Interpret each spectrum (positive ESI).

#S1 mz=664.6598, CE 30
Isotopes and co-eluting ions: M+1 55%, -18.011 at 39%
pico 59.0612 intens. 0.09
pico 92.0748 intens. 0.08
pico 252.2685 intens. 0.09 "C17H34N+"
pico 264.2685 intens. 1.00 "C18H34N+"
pico 265.2724 intens. 0.32
pico 278.2841 intens. 0.63 "C19H36N+"
pico 279.2876 intens. 0.11
pico 282.2788 intens. 0.16
pico 309.2786 intens. 0.13
pico 311.2935 intens. 0.13
Interpretation: Level 3: Cer 43:1;O2 | C43H85NO3 | [M+H]+. Retention time: 11.2 min.

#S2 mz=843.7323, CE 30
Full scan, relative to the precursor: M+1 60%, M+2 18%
pico 86.0972 intens. 0.06 "C5H12N+"
pico 124.9999 intens. 0.03
pico 184.0734 intens. 1.00 "C5H15NO4P+"
pico 185.0770 intens. 0.05
Interpretation: [M+H]+ of SM 44:1;O2, C49H99N2O6P (rule-based lipid annotation). Retention time: 11.2 min.

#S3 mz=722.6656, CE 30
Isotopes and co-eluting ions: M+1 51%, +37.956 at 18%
pico 59.0613 intens. 1.00
pico 69.0706 intens. 0.14 "C5H9+"
pico 81.0706 intens. 0.19 "C6H9+"
pico 83.0862 intens. 0.14 "C6H11+"
pico 95.0861 intens. 0.19 "C7H11+"
pico 109.1015 intens. 0.14 "C8H13+"
pico 184.0734 intens. 0.24
pico 339.2896 intens. 0.29 "C21H39O3+"
pico 423.3835 intens. 0.22 "C27H51O3+"
pico 687.6307 intens. 0.13 "C45H83O4+"
Interpretation: DG 18:1_24:1, C45H84O5, [M+NH4]+; diacylglycerol by its class-specific fragments. Retention time: 11.2 min.

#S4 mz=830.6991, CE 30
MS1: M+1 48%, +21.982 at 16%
pico 59.0613 intens. 0.02
pico 86.0971 intens. 0.08 "C5H12N+"
pico 95.0859 intens. 0.03
pico 125.0000 intens. 0.03
pico 184.0734 intens. 1.00 "C5H15NO4P+"
pico 185.0770 intens. 0.06
pico 689.6400 intens. 0.02
Interpretation: Lipid: PC O-40:1 (C48H96NO7P, [M+H]+). Retention time: 11.3 min.

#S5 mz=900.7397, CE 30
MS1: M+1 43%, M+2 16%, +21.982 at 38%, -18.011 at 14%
pico 86.0970 intens. 0.09 "C5H12N+"
pico 92.0792 intens. 0.02
pico 95.0860 intens. 0.02
pico 109.1014 intens. 0.03
pico 124.9998 intens. 0.05 "C2H6O4P+"
pico 184.0733 intens. 1.00 "C5H15NO4P+"
pico 185.0767 intens. 0.05
Interpretation: Level 3: PC 44:1 | C52H102NO8P | [M+H]+. Retention time: 11.3 min.

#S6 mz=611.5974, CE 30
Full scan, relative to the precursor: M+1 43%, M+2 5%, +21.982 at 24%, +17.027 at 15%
pico 57.0344 intens. 0.30 "C3H5O+"
pico 57.0707 intens. 1.00 "C4H9+"
pico 71.0864 intens. 0.75 "C5H11+"
pico 81.0708 intens. 0.28 "C6H9+"
pico 83.0862 intens. 0.18 "C6H11+"
pico 85.1018 intens. 0.64 "C6H13+"
pico 95.0860 intens. 0.34 "C7H11+"
pico 109.1016 intens. 0.17 "C8H13+"
pico 313.2741 intens. 1.00 "C19H37O3+"
pico 314.2741 intens. 0.18
Interpretation: The ion is C39H79O4+. Estimated probability 1.00. Retention time: 11.3 min.

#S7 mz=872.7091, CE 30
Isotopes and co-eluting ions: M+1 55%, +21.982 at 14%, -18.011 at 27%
pico 86.0970 intens. 0.07 "C5H12N+"
pico 124.9998 intens. 0.04
pico 184.0733 intens. 1.00 "C5H15NO4P+"
pico 185.0770 intens. 0.06
Interpretation: phosphatidylcholine; PC 42:1; C50H98NO8P; [M+H]+. Retention time: 11.3 min.

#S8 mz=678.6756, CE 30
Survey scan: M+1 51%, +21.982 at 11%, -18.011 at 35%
pico 57.0709 intens. 0.07 "C4H9+"
pico 83.0862 intens. 0.08 "C6H11+"
pico 89.0603 intens. 0.17
pico 95.0860 intens. 0.07 "C7H11+"
pico 97.1018 intens. 0.08 "C7H13+"
pico 252.2678 intens. 0.11
pico 264.2685 intens. 1.00 "C18H34N+"
pico 265.2719 intens. 0.18
pico 282.2794 intens. 0.13 "C18H36NO+"
pico 292.2991 intens. 0.15
Interpretation: [M+H]+ of Cer 18:1;O2/26:0, C44H87NO3 (rule-based lipid annotation). Retention time: 11.3 min.

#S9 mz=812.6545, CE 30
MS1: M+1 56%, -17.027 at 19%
pico 67.0550 intens. 0.04
pico 69.0707 intens. 0.04
pico 81.0706 intens. 0.08 "C6H9+"
pico 86.0971 intens. 0.09 "C5H12N+"
pico 95.0860 intens. 0.10 "C7H11+"
pico 109.1016 intens. 0.06 "C8H13+"
pico 121.1015 intens. 0.04
pico 135.1167 intens. 0.04
pico 184.0734 intens. 1.00 "C5H15NO4P+"
pico 197.0809 intens. 0.17 "C10H13O4+"
Interpretation: The ion is best explained as C47H91NO7P+. Retention time: 11.4 min.

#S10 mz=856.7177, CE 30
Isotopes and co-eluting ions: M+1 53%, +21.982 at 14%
pico 69.0708 intens. 0.02
pico 71.0864 intens. 0.03
pico 81.0706 intens. 0.03
pico 85.1018 intens. 0.02
pico 86.0971 intens. 0.09 "C5H12N+"
pico 95.0860 intens. 0.06 "C7H11+"
pico 109.1015 intens. 0.03
pico 184.0733 intens. 1.00 "C5H15NO4P+"
pico 185.0768 intens. 0.05
pico 717.6733 intens. 0.03
Interpretation: Level 3: PC O-42:2 | C50H98NO7P | [M+H]+. Retention time: 11.4 min.

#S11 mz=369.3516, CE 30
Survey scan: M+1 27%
pico 81.0706 intens. 0.66 "C6H9+"
pico 95.0861 intens. 0.76 "C7H11+"
pico 97.1018 intens. 0.42 "C7H13+"
pico 109.1015 intens. 0.80 "C8H13+"
pico 135.1170 intens. 0.63 "C10H15+"
pico 145.1009 intens. 0.44 "C11H13+"
pico 147.1169 intens. 0.96 "C11H15+"
pico 161.1325 intens. 0.86 "C12H17+"
pico 367.3356 intens. 0.40
pico 369.3515 intens. 1.00 "C27H45+ (precursor)"
Interpretation: The ion is C27H45+. Class: Steroids and steroid derivatives. May be an in-source fragment. Estimated probability 1.00. Retention time: 11.4 min.

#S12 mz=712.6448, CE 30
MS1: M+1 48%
pico 57.0708 intens. 1.00 "C4H9+"
pico 71.0863 intens. 0.92 "C5H11+"
pico 81.0705 intens. 0.51 "C6H9+"
pico 85.1019 intens. 0.53 "C6H13+"
pico 95.0859 intens. 0.82 "C7H11+"
pico 109.1016 intens. 0.67 "C8H13+"
pico 183.1741 intens. 0.66 "C12H23O+"
pico 439.3774 intens. 0.65
pico 467.4115 intens. 0.69 "C29H55O4+"
pico 495.4398 intens. 1.00
Interpretation: Level 3: TG 40:0 | C43H82O6 | [M+NH4]+. Retention time: 11.4 min.

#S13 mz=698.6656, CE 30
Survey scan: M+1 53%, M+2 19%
pico 57.0708 intens. 0.85 "C4H9+"
pico 71.0864 intens. 0.94 "C5H11+"
pico 85.1018 intens. 0.65 "C6H13+"
pico 92.0791 intens. 0.46
pico 95.0862 intens. 0.64 "C7H11+"
pico 97.1017 intens. 0.55 "C7H13+"
pico 105.0011 intens. 1.00
pico 313.2742 intens. 0.67 "C19H37O3+"
pico 425.3988 intens. 0.62 "C27H53O3+"
pico 663.6269 intens. 0.34
Interpretation: DG 16:0_24:0, C43H84O5, [M+NH4]+; diacylglycerol by its class-specific fragments. Retention time: 11.4 min.

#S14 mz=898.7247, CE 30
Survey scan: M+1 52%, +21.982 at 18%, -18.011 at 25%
pico 67.0551 intens. 0.02
pico 71.0864 intens. 0.02
pico 81.0706 intens. 0.03
pico 83.0861 intens. 0.03
pico 86.0971 intens. 0.08 "C5H12N+"
pico 92.0774 intens. 0.03
pico 95.0861 intens. 0.03
pico 124.9999 intens. 0.03
pico 184.0734 intens. 1.00 "C5H15NO4P+"
pico 185.0767 intens. 0.05
Interpretation: Lipid: PC 44:2 (C52H100NO8P, [M+H]+). Retention time: 11.4 min.

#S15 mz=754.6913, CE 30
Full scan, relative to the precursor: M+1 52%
pico 57.0707 intens. 0.96 "C4H9+"
pico 71.0864 intens. 0.83 "C5H11+"
pico 81.0706 intens. 0.88 "C6H9+"
pico 83.0863 intens. 0.65 "C6H11+"
pico 85.1019 intens. 0.56 "C6H13+"
pico 95.0860 intens. 1.00 "C7H11+"
pico 109.1015 intens. 0.68 "C8H13+"
pico 481.4258 intens. 0.61 "C30H57O4+"
pico 495.4395 intens. 0.55
pico 509.4561 intens. 0.67
Interpretation: The ion is best explained as C46H92NO6+. Retention time: 11.5 min.

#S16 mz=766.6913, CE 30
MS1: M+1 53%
pico 57.0708 intens. 0.78 "C4H9+"
pico 69.0707 intens. 0.37 "C5H9+"
pico 71.0864 intens. 0.75 "C5H11+"
pico 81.0707 intens. 0.55 "C6H9+"
pico 83.0861 intens. 0.48 "C6H11+"
pico 85.1018 intens. 0.48 "C6H13+"
pico 95.0861 intens. 1.00 "C7H11+"
pico 102.1282 intens. 0.56
pico 109.1017 intens. 0.44 "C8H13+"
pico 495.4404 intens. 0.57
Interpretation: The ion is C47H92NO6+. Class: Glycerolipids. Estimated probability 1.00. Retention time: 11.5 min.

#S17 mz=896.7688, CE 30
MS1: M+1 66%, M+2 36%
pico 67.0551 intens. 0.67 "C5H7+"
pico 81.0706 intens. 1.00 "C6H9+"
pico 83.0863 intens. 0.47 "C6H11+"
pico 93.0705 intens. 0.48 "C7H9+"
pico 95.0861 intens. 1.00 "C7H11+"
pico 109.1016 intens. 0.61 "C8H13+"
pico 121.1014 intens. 0.48 "C9H13+"
pico 184.0733 intens. 0.98
pico 599.5035 intens. 0.51 "C39H67O4+"
pico 601.5176 intens. 0.46
Interpretation: triacylglycerol; TG 54:6; C57H98O6; [M+NH4]+. Retention time: 11.6 min.

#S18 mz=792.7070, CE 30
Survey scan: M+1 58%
pico 57.0709 intens. 0.54 "C4H9+"
pico 67.0551 intens. 0.49 "C5H7+"
pico 81.0706 intens. 0.56 "C6H9+"
pico 83.0862 intens. 0.66 "C6H11+"
pico 95.0860 intens. 0.96 "C7H11+"
pico 97.1016 intens. 0.46 "C7H13+"
pico 109.1017 intens. 0.53 "C8H13+"
pico 121.1013 intens. 0.48 "C9H13+"
pico 184.0733 intens. 1.00 "C9H12O4+•"
pico 521.4559 intens. 0.49
Interpretation: Level 4: C49H94NO6+. Retention time: 11.6 min.

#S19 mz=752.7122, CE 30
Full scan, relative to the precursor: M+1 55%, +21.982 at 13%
pico 57.0708 intens. 1.00 "C4H9+"
pico 71.0863 intens. 0.92 "C5H11+"
pico 81.0705 intens. 0.64 "C6H9+"
pico 85.1018 intens. 0.60 "C6H13+"
pico 88.1126 intens. 0.66
pico 95.0860 intens. 0.99 "C7H11+"
pico 97.1015 intens. 0.44 "C7H13+"
pico 109.1017 intens. 0.69 "C8H13+"
pico 339.2887 intens. 0.90
pico 453.4304 intens. 0.74 "C29H57O3+"
Interpretation: The ion is C47H94NO5+. Estimated probability 0.99. Retention time: 11.6 min.

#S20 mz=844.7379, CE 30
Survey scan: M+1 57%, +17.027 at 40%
pico 67.0551 intens. 0.50 "C5H7+"
pico 69.0707 intens. 0.53 "C5H9+"
pico 81.0706 intens. 0.86 "C6H9+"
pico 83.0862 intens. 0.53 "C6H11+"
pico 95.0861 intens. 1.00 "C7H11+"
pico 109.1016 intens. 0.57 "C8H13+"
pico 184.0734 intens. 0.46
pico 547.4722 intens. 0.92 "C35H63O4+"
pico 549.4877 intens. 0.52 "C35H65O4+"
pico 575.5035 intens. 0.82 "C37H67O4+"
Interpretation: Lipid: TG 50:4 (C53H94O6, [M+NH4]+). Only the total of carbons and double bonds is known. Retention time: 11.6 min.

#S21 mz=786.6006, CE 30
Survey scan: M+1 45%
pico 86.0971 intens. 0.09 "C5H12N+"
pico 92.0794 intens. 0.02
pico 102.1281 intens. 0.05 "C6H16N+"
pico 125.0000 intens. 0.04
pico 184.0734 intens. 1.00 "C5H15NO4P+"
pico 185.0768 intens. 0.05
pico 375.0328 intens. 0.02
Interpretation: [M+H]+ of PC 36:2, C44H84NO8P (rule-based lipid annotation). Retention time: 11.6 min.

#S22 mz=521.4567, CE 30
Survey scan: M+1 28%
pico 57.0707 intens. 0.86 "C4H9+"
pico 69.0706 intens. 0.29 "C5H9+"
pico 71.0863 intens. 0.62 "C5H11+"
pico 81.0707 intens. 0.57 "C6H9+"
pico 83.0861 intens. 0.36 "C6H11+"
pico 85.1017 intens. 0.65 "C6H13+"
pico 95.0857 intens. 1.00 "C7H11+"
pico 97.1020 intens. 0.31 "C7H13+"
pico 109.1014 intens. 0.56 "C8H13+"
pico 183.1757 intens. 0.28 "C12H23O+"
Interpretation: The ion is C33H61O4+. Class: Glycerolipids. Estimated probability 1.00. Co-elutes with S18, which gives this ion as a fragment: possibly formed in the source. Retention time: 11.6 min.

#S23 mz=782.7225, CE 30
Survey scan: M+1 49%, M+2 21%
pico 57.0709 intens. 0.75 "C4H9+"
pico 71.0864 intens. 0.86 "C5H11+"
pico 81.0706 intens. 0.65 "C6H9+"
pico 83.0864 intens. 0.51 "C6H11+"
pico 95.0861 intens. 1.00 "C7H11+"
pico 109.1016 intens. 0.69 "C8H13+"
pico 184.0730 intens. 0.71 "C9H12O4+•"
pico 509.4559 intens. 0.88
pico 523.4705 intens. 0.59
pico 537.4868 intens. 0.58
Interpretation: Precursor ion composition C48H96NO6+; no structure assigned. Retention time: 11.6 min.

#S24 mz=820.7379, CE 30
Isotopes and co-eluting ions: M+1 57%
pico 67.0551 intens. 0.40 "C5H7+"
pico 69.0707 intens. 0.50 "C5H9+"
pico 71.0863 intens. 0.58 "C5H11+"
pico 81.0706 intens. 0.67 "C6H9+"
pico 83.0862 intens. 0.59 "C6H11+"
pico 95.0862 intens. 1.00 "C7H11+"
pico 97.1019 intens. 0.40 "C7H13+"
pico 109.1016 intens. 0.62 "C8H13+"
pico 523.4714 intens. 0.38
pico 549.4876 intens. 0.92 "C35H65O4+"
Interpretation: triacylglycerol; TG 48:2; C51H94O6; [M+NH4]+. Retention time: 11.7 min.

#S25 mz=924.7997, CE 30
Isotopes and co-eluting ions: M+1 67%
pico 67.0551 intens. 0.60 "C5H7+"
pico 69.0708 intens. 0.53 "C5H9+"
pico 81.0706 intens. 1.00 "C6H9+"
pico 83.0862 intens. 0.59 "C6H11+"
pico 93.0705 intens. 0.46 "C7H9+"
pico 95.0862 intens. 0.98 "C7H11+"
pico 109.1015 intens. 0.64 "C8H13+"
pico 121.1015 intens. 0.49 "C9H13+"
pico 135.1170 intens. 0.39 "C10H15+"
pico 625.5187 intens. 0.43 "C41H69O4+"
Interpretation: triacylglycerol; TG 56:6; C59H102O6; [M+NH4]+. Retention time: 11.7 min.

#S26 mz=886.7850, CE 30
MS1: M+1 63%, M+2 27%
pico 67.0551 intens. 0.55 "C5H7+"
pico 81.0706 intens. 0.87 "C6H9+"
pico 83.0862 intens. 0.44 "C6H11+"
pico 95.0861 intens. 1.00 "C7H11+"
pico 97.1018 intens. 0.40 "C7H13+"
pico 109.1017 intens. 0.49 "C8H13+"
pico 121.1014 intens. 0.44 "C9H13+"
pico 587.5043 intens. 0.68 "C38H67O4+"
pico 589.5181 intens. 0.64
pico 601.5183 intens. 0.46
Interpretation: [M+NH4]+ of TG 53:4, C56H100O6 (rule-based lipid annotation). Retention time: 11.7 min.

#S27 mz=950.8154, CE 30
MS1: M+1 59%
pico 67.0551 intens. 0.74 "C5H7+"
pico 69.0708 intens. 0.73 "C5H9+"
pico 81.0706 intens. 1.00 "C6H9+"
pico 83.0861 intens. 0.57 "C6H11+"
pico 93.0705 intens. 0.68 "C7H9+"
pico 95.0861 intens. 0.88 "C7H11+"
pico 97.1018 intens. 0.62 "C7H13+"
pico 109.1015 intens. 0.66 "C8H13+"
pico 121.1014 intens. 0.64 "C9H13+"
pico 603.5328 intens. 0.47
Interpretation: [M+NH4]+ of TG 58:7, C61H104O6 (rule-based lipid annotation). Sum composition; the individual chains are not resolved. Retention time: 11.7 min.

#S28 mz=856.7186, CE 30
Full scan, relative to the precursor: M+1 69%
pico 71.0862 intens. 0.08 "C5H11+"
pico 81.0709 intens. 0.07 "C6H9+"
pico 85.1019 intens. 0.04 "C6H13+"
pico 86.0971 intens. 0.08 "C5H12N+"
pico 92.0763 intens. 0.06
pico 95.0862 intens. 0.05 "C7H11+"
pico 97.1021 intens. 0.05 "C7H13+"
pico 109.1020 intens. 0.04 "C8H13+"
pico 184.0734 intens. 1.00 "C5H15NO4P+"
pico 185.0773 intens. 0.08
Interpretation: Lipid: PC O-42:2 (C50H98NO7P, [M+H]+). Retention time: 11.7 min.

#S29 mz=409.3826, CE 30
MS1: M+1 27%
pico 69.0707 intens. 0.82 "C5H9+"
pico 81.0708 intens. 0.48 "C6H9+"
pico 95.0860 intens. 0.94 "C7H11+"
pico 109.1015 intens. 1.00 "C8H13+"
pico 121.1018 intens. 0.56 "C9H13+"
pico 135.1162 intens. 0.45
pico 137.1322 intens. 0.57 "C10H17+"
pico 142.8772 intens. 0.38
pico 159.1165 intens. 0.45 "C12H15+"
pico 343.0771 intens. 0.46
Interpretation: The ion is C30H49+. Estimated probability 0.97. Retention time: 11.7 min.

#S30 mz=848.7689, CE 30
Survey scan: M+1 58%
pico 69.0707 intens. 0.38 "C5H9+"
pico 81.0706 intens. 0.53 "C6H9+"
pico 83.0862 intens. 0.43 "C6H11+"
pico 95.0861 intens. 0.66 "C7H11+"
pico 97.1017 intens. 0.36 "C7H13+"
pico 109.1015 intens. 0.37 "C8H13+"
pico 549.4876 intens. 1.00 "C35H65O4+"
pico 550.4910 intens. 0.41
pico 575.5032 intens. 0.40 "C37H67O4+"
pico 577.5178 intens. 0.37
Interpretation: Level 3: TG 50:2 | C53H98O6 | [M+NH4]+. Retention time: 11.7 min.

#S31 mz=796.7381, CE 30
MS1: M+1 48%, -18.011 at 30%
pico 57.0708 intens. 0.64 "C4H9+"
pico 71.0863 intens. 0.65 "C5H11+"
pico 81.0706 intens. 0.44 "C6H9+"
pico 83.0862 intens. 0.38 "C6H11+"
pico 85.1017 intens. 0.41 "C6H13+"
pico 95.0861 intens. 0.81 "C7H11+"
pico 109.1017 intens. 0.40 "C8H13+"
pico 523.4719 intens. 1.00 "C33H63O4+"
pico 524.4750 intens. 0.37
pico 551.5042 intens. 0.48 "C35H67O4+"
Interpretation: [M+NH4]+ of TG 46:0, C49H94O6 (rule-based lipid annotation). Retention time: 11.7 min.

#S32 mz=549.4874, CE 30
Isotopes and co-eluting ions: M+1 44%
pico 57.0709 intens. 0.66 "C4H9+"
pico 69.0707 intens. 0.49 "C5H9+"
pico 71.0864 intens. 0.77 "C5H11+"
pico 81.0706 intens. 0.74 "C6H9+"
pico 83.0863 intens. 0.57 "C6H11+"
pico 85.1019 intens. 0.47 "C6H13+"
pico 95.0860 intens. 1.00 "C7H11+"
pico 97.1018 intens. 0.37 "C7H13+"
pico 109.1015 intens. 0.43 "C8H13+"
pico 549.4875 intens. 0.31 "C35H65O4+ (precursor)"
Interpretation: C35H65O4+; most likely C35H66O5 as [M+H-H2O]+. No structure assigned. Class: Glycerolipids. Estimated probability 0.95. Retention time: 11.7 min.

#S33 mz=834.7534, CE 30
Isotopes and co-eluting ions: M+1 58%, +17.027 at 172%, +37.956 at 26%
pico 69.0708 intens. 0.59 "C5H9+"
pico 71.0862 intens. 0.50 "C5H11+"
pico 81.0707 intens. 0.59 "C6H9+"
pico 83.0862 intens. 0.59 "C6H11+"
pico 95.0860 intens. 1.00 "C7H11+"
pico 97.1017 intens. 0.48 "C7H13+"
pico 109.1016 intens. 0.50 "C8H13+"
pico 537.4866 intens. 0.72
pico 563.5019 intens. 0.73
pico 577.5219 intens. 0.53 "C37H69O4+"
Interpretation: [M+NH4]+ of TG 49:2, C52H96O6 (rule-based lipid annotation). Retention time: 11.8 min.

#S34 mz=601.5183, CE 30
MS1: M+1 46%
pico 55.0551 intens. 0.32 "C4H7+"
pico 57.0708 intens. 0.30 "C4H9+"
pico 67.0551 intens. 0.71 "C5H7+"
pico 69.0708 intens. 0.54 "C5H9+"
pico 81.0704 intens. 0.83 "C6H9+"
pico 83.0864 intens. 0.49 "C6H11+"
pico 95.0860 intens. 1.00 "C7H11+"
pico 97.1016 intens. 0.42 "C7H13+"
pico 109.1011 intens. 0.51 "C8H13+"
pico 121.1013 intens. 0.50 "C9H13+"
Interpretation: The ion is C39H69O4+. Class: Glycerolipids. Estimated probability 0.99. Retention time: 11.8 min.

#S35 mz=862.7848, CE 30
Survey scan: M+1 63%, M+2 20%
pico 67.0551 intens. 0.28 "C5H7+"
pico 69.0707 intens. 0.41 "C5H9+"
pico 81.0706 intens. 0.47 "C6H9+"
pico 83.0862 intens. 0.44 "C6H11+"
pico 95.0861 intens. 0.66 "C7H11+"
pico 97.1017 intens. 0.34 "C7H13+"
pico 109.1016 intens. 0.38 "C8H13+"
pico 563.5038 intens. 1.00 "C36H67O4+"
pico 564.5069 intens. 0.44
pico 603.5342 intens. 0.30
Interpretation: triacylglycerol; TG 51:2; C54H100O6; [M+NH4]+. Retention time: 11.8 min.

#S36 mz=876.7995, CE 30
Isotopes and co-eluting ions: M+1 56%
pico 67.0551 intens. 0.23 "C5H7+"
pico 69.0707 intens. 0.33 "C5H9+"
pico 81.0706 intens. 0.44 "C6H9+"
pico 83.0862 intens. 0.41 "C6H11+"
pico 95.0861 intens. 0.56 "C7H11+"
pico 97.1017 intens. 0.30 "C7H13+"
pico 109.1015 intens. 0.34 "C8H13+"
pico 577.5188 intens. 1.00 "C37H69O4+"
pico 578.5220 intens. 0.44
pico 603.5343 intens. 0.43 "C39H71O4+"
Interpretation: Level 3: TG 52:2 | C55H102O6 | [M+NH4]+. Sum composition; the individual chains are not resolved. Retention time: 11.8 min.

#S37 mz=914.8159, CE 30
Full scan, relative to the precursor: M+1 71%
pico 67.0551 intens. 0.46 "C5H7+"
pico 69.0707 intens. 0.41 "C5H9+"
pico 81.0705 intens. 0.78 "C6H9+"
pico 83.0863 intens. 0.56 "C6H11+"
pico 95.0860 intens. 1.00 "C7H11+"
pico 97.1017 intens. 0.44 "C7H13+"
pico 109.1015 intens. 0.64 "C8H13+"
pico 121.1013 intens. 0.44 "C9H13+"
pico 135.1171 intens. 0.44 "C10H15+"
pico 615.5334 intens. 0.58
Interpretation: [M+NH4]+ of TG 55:4, C58H104O6 (rule-based lipid annotation). Retention time: 11.8 min.

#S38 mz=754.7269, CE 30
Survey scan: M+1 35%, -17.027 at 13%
pico 57.0344 intens. 0.30 "C3H5O+"
pico 57.0708 intens. 0.92 "C4H9+"
pico 71.0864 intens. 1.00 "C5H11+"
pico 85.1020 intens. 0.80 "C6H13+"
pico 92.0744 intens. 0.18
pico 92.0794 intens. 0.24
pico 95.0864 intens. 0.18 "C7H11+"
pico 481.4620 intens. 0.37 "C31H61O3+"
pico 495.4396 intens. 0.22
pico 509.4947 intens. 0.17 "C33H65O3+"
Interpretation: C47H96NO5+; most likely C47H92O5 as [M+NH4]+. No structure assigned. Estimated probability 0.95. Retention time: 11.8 min.

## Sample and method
Organism or sample type: Homo sapiens
Instrument: Thermo Q Exactive Orbitrap
Run details: strain: THP1; genotype: IFITM3 overexpression; material: cultured cells; group: THP1 Oe-IFITM3; chromatography: Reversed phase; ACQUITY UPLC HSS T3 (150 x 2.1mm,1.8um)
Study: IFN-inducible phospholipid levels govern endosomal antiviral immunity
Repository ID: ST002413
